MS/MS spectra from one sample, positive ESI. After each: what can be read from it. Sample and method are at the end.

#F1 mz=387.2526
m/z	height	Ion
79.055	23	C6H7+
81.070	31	C6H9+
93.069	29	C7H9+
95.085	74	C7H11+
105.069	23	C8H9+
107.085	45	C8H11+
109.101	45	C8H13+
121.101	29	C9H13+
123.042	23
123.116	29	C9H15+
133.102	19	C10H13+
135.044	26	C8H7O2+
135.117	20	C10H15+
147.045	19
149.022	100	C8H5O3+
149.096	25	C10H13O+
149.131	32
151.039	38	C8H7O3+
159.115	16
161.060	25
163.038	33	C9H7O3+
165.055	23	C9H9O3+
167.033	23	C8H7O4+
167.107	17
173.094	17
175.077	20
176.108	22
177.054	79	C10H9O3+
194.118	31
219.103	21
255.121	24
273.150	40
276.121	55
328.223	19
369.244	32
385.234	76
Ion formula C24H35O4+; adduct and structure open. Retention time: 5.7 min.

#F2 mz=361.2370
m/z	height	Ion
67.053	10	C5H7+
79.053	14
81.069	50	C6H9+
91.054	18	C7H7+
93.069	18
95.085	100	C7H11+
96.088	8
97.064	6	C6H9O+
105.069	15	C8H9+
107.085	13	C8H11+
109.064	8	C7H9O+
109.100	39	C8H13+
117.069	6	C9H9+
121.099	8
123.043	9
123.115	20
125.022	6
131.086	9	C10H11+
133.101	18	C10H13+
135.080	6	C9H11O+
145.100	11	C11H13+
149.024	7	C8H5O3+
149.058	8	C9H9O2+
149.095	10	C10H13O+
151.038	7	C8H7O3+
151.111	12	C10H15O+
155.085	7	C12H11+
159.078	8
163.074	6	C10H11O2+
165.054	8	C9H9O3+
175.111	6	C12H15O+
191.106	6	C12H15O2+
201.088	9
219.102	13
237.111	7	C13H17O4+
343.227	12
Ion formula C22H33O4+; adduct and structure open. Retention time: 6.0 min.

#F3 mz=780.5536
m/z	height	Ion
123.041	2
124.999	2
163.074	4
165.055	5	C9H9O3+
184.073	100	C5H15NO4P+
185.077	4
373.144	6
399.122	3
457.237	14
458.242	4
483.218	11
484.222	3
675.331	2
693.343	21
694.348	9
695.356	3
780.554	8	C44H79NO8P+ precursor
Fragments are those of a phosphatidylcholine. Mass fits PC 36:5, C44H78NO8P, as [M+H]+. Retention time: 6.2 min.

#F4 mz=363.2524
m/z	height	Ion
79.053	25	C6H7+
81.070	67	C6H9+
91.053	29	C7H7+
93.069	52	C7H9+
95.085	98	C7H11+
105.069	38	C8H9+
107.085	57	C8H11+
109.100	100	C8H13+
117.069	20	C9H9+
119.084	27
121.064	24	C8H9O+
121.100	28	C9H13+
123.043	23
123.080	28
123.116	28	C9H15+
131.084	45
133.100	78
135.078	20
135.116	68	C10H15+
145.101	31	C11H13+
147.116	58	C11H15+
148.113	20
149.058	22	C9H9O2+
149.095	33	C10H13O+
151.111	26	C10H15O+
157.101	29	C12H13+
159.117	35
163.111	26	C11H15O+
175.111	50	C12H15O+
177.127	37	C12H17O+
191.071	25
194.117	27
203.107	56	C13H15O2+
205.121	42	C13H17O2+
219.101	31	C13H15O3+
345.242	21	C22H33O3+ loss of H2O
Ion formula C22H35O4+; adduct and structure open. Retention time: 5.8 min.

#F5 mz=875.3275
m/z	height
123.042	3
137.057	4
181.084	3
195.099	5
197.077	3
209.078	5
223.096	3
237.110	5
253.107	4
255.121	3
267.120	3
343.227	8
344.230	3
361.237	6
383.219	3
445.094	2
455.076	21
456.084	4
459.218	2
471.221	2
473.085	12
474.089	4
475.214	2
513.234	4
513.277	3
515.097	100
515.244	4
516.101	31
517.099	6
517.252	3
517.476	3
Not annotated. Retention time: 6.0 min.

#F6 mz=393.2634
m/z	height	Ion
67.055	18	C5H7+
69.070	10	C5H9+
79.053	9	C6H7+
81.070	28	C6H9+
93.069	19	C7H9+
95.085	38	C7H11+
105.070	10	C8H9+
107.085	17	C8H11+
109.101	100	C8H13+
110.104	8
121.101	9	C9H13+
123.115	11
131.085	12	C10H11+
133.100	16	C10H13+
139.039	7	C7H7O3+
141.127	8	C9H17O+
145.101	11	C11H13+
147.116	8	C11H15+
149.023	8	C8H5O3+
149.095	12	C10H13O+
151.111	11	C10H15O+
157.102	8
165.052	9
175.112	8
177.091	9	C11H13O2+
191.106	14	C12H15O2+
201.092	8
209.131	7	C16H17+
219.101	22	C13H15O3+
235.149	7
249.164	8
250.169	7
251.177	7
343.226	13	C22H31O3+ loss of CH6O2
375.253	18	C23H35O4+ loss of H2O
376.258	12	C23H36O4+•
Ion formula C23H37O5+; adduct and structure open. Retention time: 5.9 min.

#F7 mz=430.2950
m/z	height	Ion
105.068	4
119.085	7	C9H11+
121.100	4	C9H13+
123.116	4
133.101	4
140.033	10
143.085	7	C11H11+
145.100	4	C11H13+
159.117	5
161.132	15	C12H17+
163.146	6
168.102	5
170.118	40	C9H16NO2+
171.118	7
182.117	43	C10H16NO2+
183.120	6
189.128	4
196.097	67	C10H14NO3+
196.134	9
197.099	9
213.165	6
214.107	100	C10H16NO4+
215.110	10
224.166	6
225.164	10
243.175	5
261.184	4	C17H25O2+
285.185	5	C19H25O2+
316.228	6
340.228	19
355.218	7
358.239	9
384.289	5	C25H38NO2+ loss of CH2O2
394.277	11
412.286	42
413.291	15
[M+H]+ of C26H39NO4; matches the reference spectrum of CCC(C)c1c(O)c(C(=O)C2C3C(C)CC(C)CC3C=CC2C2(C)OC2C)c(O)n1C. Regioisomers cannot be ruled out by MS2. Retention time: 6.2 min.

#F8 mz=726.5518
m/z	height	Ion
95.085	3
109.100	2
119.085	3
133.101	4	C10H13+
147.116	4
235.205	5	C16H27O+
252.232	53	C16H30NO+
253.235	8
259.242	16	C19H31+
260.244	3
276.268	100	C19H34N+
277.272	24
294.280	18
295.283	4
308.258	3
318.279	5	C21H36NO+
330.278	5	C22H36NO+
348.290	22	C22H38NO2+
349.294	6
366.300	13	C22H40NO3+
367.304	3
482.474	14
483.475	6
498.467	17	C34H60NO+
499.469	6
510.467	38
511.471	14
512.479	5	C35H62NO+
528.478	37	C35H62NO2+
529.481	14
530.490	10	C35H64NO2+
531.498	3
546.488	21	C35H64NO3+
547.493	8
708.542	9
709.543	5
[M+H]+ of HexCer 35:3;O3, C41H75NO9. Retention time: 7.0 min.

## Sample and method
Sample origin: Mycochaetophora gentianae
Acquired on: impact HD
Preparation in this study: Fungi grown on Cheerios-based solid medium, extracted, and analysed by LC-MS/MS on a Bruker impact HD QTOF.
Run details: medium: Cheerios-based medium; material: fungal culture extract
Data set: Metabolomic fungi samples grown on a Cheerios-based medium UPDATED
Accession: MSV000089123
